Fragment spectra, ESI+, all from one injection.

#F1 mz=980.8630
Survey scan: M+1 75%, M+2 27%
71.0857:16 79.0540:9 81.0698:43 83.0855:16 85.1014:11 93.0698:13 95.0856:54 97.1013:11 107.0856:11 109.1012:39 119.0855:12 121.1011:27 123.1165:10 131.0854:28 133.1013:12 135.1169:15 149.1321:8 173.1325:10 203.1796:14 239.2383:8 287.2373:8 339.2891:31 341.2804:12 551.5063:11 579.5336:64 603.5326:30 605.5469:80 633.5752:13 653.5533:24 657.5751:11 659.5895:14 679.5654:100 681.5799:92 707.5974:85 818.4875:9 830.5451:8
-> [M+NH4]+ of TG 60:6, C63H110O6 (rule-based lipid annotation). Only the total of carbons and double bonds is known. RT = 14.8 min Collision energy 22.5.

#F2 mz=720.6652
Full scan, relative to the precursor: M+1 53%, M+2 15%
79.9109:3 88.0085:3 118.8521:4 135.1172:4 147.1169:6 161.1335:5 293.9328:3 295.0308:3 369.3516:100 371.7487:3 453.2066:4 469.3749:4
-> Fragments are those of a cholesteryl ester. Mass fits CE 22:3, C49H82O2, as [M+NH4]+. The chain is known only by its carbons and double bonds. RT = 14.8 min Collision energy 22.5.

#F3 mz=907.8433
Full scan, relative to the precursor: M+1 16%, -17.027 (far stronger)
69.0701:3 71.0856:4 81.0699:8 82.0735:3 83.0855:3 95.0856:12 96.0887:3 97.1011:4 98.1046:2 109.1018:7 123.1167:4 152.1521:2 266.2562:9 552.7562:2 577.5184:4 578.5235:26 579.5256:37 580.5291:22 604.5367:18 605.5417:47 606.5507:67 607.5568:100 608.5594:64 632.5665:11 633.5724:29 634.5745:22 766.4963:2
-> Composition C56H111N2O6+; not identified further. Another ion of the same compound would help confirm this. RT = 14.9 min Collision energy 22.5.

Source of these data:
Sample origin: Homo sapiens
Instrument: Thermo Q Exactive Orbitrap
Study design: Monophasic lipid extraction was characterised in HepG2 cancer cells. Cells were treated with a desaturase inhibitor for 24 h and compared with untreated controls to see changes in lipid families.
Sample metadata: method: Reversed phase; Acquity CSH C18 (100 x 2.1mm, 1.7um); treatment: desaturase inhibitor; strain: HepG2; time: 24 h; material: HepG2 cells
Data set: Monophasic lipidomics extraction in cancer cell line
